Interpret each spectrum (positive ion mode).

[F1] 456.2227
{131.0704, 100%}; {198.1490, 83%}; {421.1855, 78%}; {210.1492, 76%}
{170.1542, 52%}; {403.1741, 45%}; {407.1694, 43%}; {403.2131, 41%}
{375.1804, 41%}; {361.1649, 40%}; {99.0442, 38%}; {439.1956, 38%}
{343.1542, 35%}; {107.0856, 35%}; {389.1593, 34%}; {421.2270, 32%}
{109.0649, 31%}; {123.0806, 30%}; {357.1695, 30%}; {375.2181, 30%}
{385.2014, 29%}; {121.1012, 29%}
Assigned ions: 421.1855 C22H29O8+, 198.1490 C11H20NO2+, 131.0704 C6H11O3+. Composition C22H34NO9+; not identified further. Eluted at 7.3 min.

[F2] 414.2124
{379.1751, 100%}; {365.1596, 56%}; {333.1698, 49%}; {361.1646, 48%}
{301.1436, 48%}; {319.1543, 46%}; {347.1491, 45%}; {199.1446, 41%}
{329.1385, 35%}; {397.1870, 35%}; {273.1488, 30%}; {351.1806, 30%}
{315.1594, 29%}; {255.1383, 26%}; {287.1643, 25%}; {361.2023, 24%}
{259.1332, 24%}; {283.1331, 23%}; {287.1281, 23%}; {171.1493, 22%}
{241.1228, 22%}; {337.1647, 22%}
Fragment formulas: 379.1751 C20H27O7+, 365.1596 C19H25O7+, 361.1646 C20H25O6+, 333.1698 C19H25O5+. C20H32NO8+; most likely C20H28O8 as [M+NH4]+. No structure assigned. Eluted at 7.3 min.

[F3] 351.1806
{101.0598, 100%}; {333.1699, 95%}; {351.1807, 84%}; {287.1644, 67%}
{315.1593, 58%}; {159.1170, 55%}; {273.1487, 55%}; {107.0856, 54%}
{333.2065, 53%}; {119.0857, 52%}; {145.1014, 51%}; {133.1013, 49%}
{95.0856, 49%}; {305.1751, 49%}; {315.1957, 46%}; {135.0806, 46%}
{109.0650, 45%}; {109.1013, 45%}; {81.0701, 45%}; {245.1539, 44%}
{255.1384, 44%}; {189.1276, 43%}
Fragments: 333.1699 C19H25O5+, 101.0598 C5H9O2+. Composition C19H27O6+; not identified further. Eluted at 7.4 min.

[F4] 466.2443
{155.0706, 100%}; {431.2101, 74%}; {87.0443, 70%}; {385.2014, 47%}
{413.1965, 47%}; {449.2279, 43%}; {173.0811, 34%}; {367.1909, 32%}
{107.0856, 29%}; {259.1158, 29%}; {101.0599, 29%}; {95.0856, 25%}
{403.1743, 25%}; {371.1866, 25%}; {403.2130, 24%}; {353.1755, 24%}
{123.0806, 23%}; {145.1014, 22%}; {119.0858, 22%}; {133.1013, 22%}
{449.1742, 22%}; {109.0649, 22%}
Peaks explained: 155.0706 C8H11O3+, 87.0443 C4H7O2+. C24H36NO8+; most likely C24H32O8 as [M+NH4]+. No structure assigned. Eluted at 7.4 min.

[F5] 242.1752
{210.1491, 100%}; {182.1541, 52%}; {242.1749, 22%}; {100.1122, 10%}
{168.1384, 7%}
Fragments: 210.1491 C12H20NO2+, 182.1541 C11H20NO+. Composition C13H24NO3+; not identified further. Eluted at 7.2 min.

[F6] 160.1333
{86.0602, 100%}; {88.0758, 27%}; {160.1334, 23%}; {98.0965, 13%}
Fragment formulas: 98.0965 C6H12N+, 88.0758 C4H10NO+, 86.0602 C4H8NO+. Composition C8H18NO2+; not identified further. Eluted at 7.3 min.

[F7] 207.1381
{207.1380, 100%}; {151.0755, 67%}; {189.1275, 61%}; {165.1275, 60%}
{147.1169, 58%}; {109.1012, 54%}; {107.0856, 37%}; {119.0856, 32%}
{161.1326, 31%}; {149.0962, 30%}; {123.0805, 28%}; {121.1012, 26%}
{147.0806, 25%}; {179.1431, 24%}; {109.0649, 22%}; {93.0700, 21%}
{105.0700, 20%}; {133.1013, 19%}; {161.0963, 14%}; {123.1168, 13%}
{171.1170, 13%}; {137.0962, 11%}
Assigned ions: 189.1275 C13H17O+, 165.1275 C11H17O+, 151.0755 C9H11O2+, 147.1169 C11H15+, 109.1012 C8H13+, 107.0856 C8H11+. Composition C13H19O2+; not identified further. Eluted at 7.3 min.

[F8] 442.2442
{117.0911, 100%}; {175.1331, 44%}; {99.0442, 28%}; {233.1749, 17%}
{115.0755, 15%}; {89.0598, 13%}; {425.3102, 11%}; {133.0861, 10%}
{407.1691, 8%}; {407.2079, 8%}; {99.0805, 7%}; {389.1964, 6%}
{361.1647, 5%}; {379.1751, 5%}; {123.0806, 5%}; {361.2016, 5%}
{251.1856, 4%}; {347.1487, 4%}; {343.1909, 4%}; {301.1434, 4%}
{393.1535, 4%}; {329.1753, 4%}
Main product ions: 175.1331 C9H19O3+, 117.0911 C6H13O2+, 99.0442 C5H7O2+. C22H36NO8+; most likely C22H32O8 as [M+NH4]+. No structure assigned. Eluted at 7.2 min.

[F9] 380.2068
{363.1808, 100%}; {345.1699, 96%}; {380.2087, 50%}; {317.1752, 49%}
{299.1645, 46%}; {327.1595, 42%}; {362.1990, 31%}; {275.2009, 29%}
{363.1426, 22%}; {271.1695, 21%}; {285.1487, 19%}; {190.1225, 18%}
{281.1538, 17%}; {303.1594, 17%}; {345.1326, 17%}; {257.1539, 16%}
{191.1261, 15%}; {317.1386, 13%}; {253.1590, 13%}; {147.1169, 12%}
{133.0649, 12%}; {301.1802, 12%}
Peaks explained: 363.1808 C20H27O6+, 345.1699 C20H25O5+, 317.1752 C19H25O4+, 299.1645 C19H23O3+. Composition C20H30NO6+; not identified further. Eluted at 7.2 min.

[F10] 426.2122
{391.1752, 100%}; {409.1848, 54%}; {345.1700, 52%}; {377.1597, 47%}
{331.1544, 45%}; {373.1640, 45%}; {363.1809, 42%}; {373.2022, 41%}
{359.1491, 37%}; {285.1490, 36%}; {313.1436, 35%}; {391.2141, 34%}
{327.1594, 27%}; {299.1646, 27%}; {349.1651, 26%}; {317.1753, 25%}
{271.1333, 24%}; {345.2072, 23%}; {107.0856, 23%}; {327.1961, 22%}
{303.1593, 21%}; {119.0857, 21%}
Peaks explained: 409.1848 C21H29O8+, 391.1752 C21H27O7+, 377.1597 C20H25O7+, 373.1640 C21H25O6+, 345.1700 C20H25O5+, 331.1544 C19H23O5+. C21H32NO8+; most likely C21H28O8 as [M+NH4]+. No structure assigned. Eluted at 7.4 min.

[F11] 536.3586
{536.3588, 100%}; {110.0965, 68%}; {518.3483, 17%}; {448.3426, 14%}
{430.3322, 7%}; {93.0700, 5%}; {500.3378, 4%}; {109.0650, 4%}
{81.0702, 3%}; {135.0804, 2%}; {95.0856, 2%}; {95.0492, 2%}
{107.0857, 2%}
Fragments: 518.3483 C30H48NO6+, 110.0965 C7H12N+. Composition C30H50NO7+; not identified further. Eluted at 7.3 min.

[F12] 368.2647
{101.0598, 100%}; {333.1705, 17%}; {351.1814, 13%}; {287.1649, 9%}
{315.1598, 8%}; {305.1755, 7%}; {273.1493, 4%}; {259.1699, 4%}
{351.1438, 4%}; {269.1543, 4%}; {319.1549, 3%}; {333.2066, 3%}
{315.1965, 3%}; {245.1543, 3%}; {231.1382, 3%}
C17H38NO7+; most likely C17H34O7 as [M+NH4]+. No structure assigned. Eluted at 7.3 min.

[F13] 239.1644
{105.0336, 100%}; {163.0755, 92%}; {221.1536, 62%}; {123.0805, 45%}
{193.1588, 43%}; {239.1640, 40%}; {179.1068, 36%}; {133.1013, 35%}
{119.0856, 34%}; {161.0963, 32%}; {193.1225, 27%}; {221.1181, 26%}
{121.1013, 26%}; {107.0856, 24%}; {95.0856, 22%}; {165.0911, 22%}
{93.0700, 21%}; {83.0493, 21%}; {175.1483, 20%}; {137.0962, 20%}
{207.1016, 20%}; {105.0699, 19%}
Assigned ions: 221.1536 C14H21O2+, 123.0805 C8H11O+, 105.0336 C7H5O+. C14H23O3+; most likely C14H22O3 as [M+H]+. No structure assigned. Eluted at 7.3 min.

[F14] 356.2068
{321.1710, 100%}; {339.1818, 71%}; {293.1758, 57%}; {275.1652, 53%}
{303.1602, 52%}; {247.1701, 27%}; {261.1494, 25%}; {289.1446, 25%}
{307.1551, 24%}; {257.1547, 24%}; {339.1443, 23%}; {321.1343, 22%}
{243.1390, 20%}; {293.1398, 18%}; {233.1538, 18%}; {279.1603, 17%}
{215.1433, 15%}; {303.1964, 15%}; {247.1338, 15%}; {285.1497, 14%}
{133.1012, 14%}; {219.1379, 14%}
Fragments: 339.1818 C18H27O6+, 321.1710 C18H25O5+. C18H30NO6+; most likely C18H26O6 as [M+NH4]+. No structure assigned. Eluted at 7.2 min.

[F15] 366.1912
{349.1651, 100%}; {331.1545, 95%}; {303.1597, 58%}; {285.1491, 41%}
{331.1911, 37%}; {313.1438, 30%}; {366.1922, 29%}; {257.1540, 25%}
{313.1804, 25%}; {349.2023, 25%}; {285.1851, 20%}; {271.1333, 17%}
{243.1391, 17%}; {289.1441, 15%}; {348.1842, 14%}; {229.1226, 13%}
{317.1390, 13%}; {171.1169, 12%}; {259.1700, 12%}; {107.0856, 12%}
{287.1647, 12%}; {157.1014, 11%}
Assigned ions: 349.1651 C19H25O6+, 331.1545 C19H23O5+, 303.1597 C18H23O4+, 285.1491 C18H21O3+. Composition C19H28NO6+; not identified further. Eluted at 7.3 min.

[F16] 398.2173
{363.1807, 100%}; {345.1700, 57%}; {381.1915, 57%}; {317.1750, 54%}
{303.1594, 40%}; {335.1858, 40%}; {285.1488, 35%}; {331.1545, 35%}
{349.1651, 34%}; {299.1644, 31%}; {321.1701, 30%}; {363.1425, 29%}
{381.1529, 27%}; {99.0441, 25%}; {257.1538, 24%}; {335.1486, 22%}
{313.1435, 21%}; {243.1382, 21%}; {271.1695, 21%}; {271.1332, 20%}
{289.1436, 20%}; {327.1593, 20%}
Assigned ions: 381.1915 C20H29O7+, 363.1807 C20H27O6+, 345.1700 C20H25O5+. C20H32NO7+; most likely C20H28O7 as [M+NH4]+. No structure assigned. Eluted at 7.3 min.

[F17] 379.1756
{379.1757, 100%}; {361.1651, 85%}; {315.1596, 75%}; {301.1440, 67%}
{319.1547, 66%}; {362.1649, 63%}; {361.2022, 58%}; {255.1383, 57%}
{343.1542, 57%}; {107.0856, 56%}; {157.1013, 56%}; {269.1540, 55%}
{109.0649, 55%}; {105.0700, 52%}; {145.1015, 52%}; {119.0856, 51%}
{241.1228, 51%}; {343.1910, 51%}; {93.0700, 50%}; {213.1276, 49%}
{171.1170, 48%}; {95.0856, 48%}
Peaks explained: 361.1651 C20H25O6+, 315.1596 C19H23O4+. Composition C20H27O7+; not identified further. Eluted at 7.3 min.

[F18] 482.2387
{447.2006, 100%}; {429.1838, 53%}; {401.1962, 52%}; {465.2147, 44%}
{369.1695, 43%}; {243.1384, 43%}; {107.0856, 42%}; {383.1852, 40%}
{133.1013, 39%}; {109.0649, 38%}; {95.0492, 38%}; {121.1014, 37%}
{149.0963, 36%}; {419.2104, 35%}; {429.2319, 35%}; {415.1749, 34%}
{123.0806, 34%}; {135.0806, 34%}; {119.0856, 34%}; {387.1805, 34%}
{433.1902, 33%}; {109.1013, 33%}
Main product ions: 447.2006 C24H31O8+, 401.1962 C23H29O6+, 369.1695 C22H25O5+, 243.1384 C16H19O2+. C24H36NO9+; most likely C24H32O9 as [M+NH4]+. No structure assigned. Eluted at 7.3 min.

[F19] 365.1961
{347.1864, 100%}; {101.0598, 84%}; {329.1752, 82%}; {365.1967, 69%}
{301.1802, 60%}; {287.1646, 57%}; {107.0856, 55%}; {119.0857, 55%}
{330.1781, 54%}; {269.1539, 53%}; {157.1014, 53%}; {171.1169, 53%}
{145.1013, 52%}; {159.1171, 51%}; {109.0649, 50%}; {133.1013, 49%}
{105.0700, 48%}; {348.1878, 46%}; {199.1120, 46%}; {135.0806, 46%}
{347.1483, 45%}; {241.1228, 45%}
Main product ions: 347.1864 C20H27O5+, 329.1752 C20H25O4+, 301.1802 C19H25O3+, 101.0598 C5H9O2+. C20H29O6+; most likely C20H28O6 as [M+H]+. No structure assigned. Eluted at 7.3 min.

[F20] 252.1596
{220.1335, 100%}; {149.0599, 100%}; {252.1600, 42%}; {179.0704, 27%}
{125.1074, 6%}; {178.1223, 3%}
Main product ions: 220.1335 C13H18NO2+, 179.0704 C10H11O3+, 149.0599 C9H9O2+. C14H22NO3+; most likely C14H21NO3 as [M+H]+. No structure assigned. Likely class: Benzene and substituted derivatives. Eluted at 7.3 min.
Candidates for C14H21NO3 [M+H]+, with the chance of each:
- 0.14 CCN(CC)C(=O)c1cccc(C(OC)OC)c1 (in silico)
- 0.04 N,N-diethyl-4-methoxy-3-(methoxymethyl)benzamide, CCN(CC)C(=O)c1ccc(OC)c(COC)c1
- 0.82 other

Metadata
Source given for the study: environmental samples
Mass spectrometer: Q Exactive
Preparation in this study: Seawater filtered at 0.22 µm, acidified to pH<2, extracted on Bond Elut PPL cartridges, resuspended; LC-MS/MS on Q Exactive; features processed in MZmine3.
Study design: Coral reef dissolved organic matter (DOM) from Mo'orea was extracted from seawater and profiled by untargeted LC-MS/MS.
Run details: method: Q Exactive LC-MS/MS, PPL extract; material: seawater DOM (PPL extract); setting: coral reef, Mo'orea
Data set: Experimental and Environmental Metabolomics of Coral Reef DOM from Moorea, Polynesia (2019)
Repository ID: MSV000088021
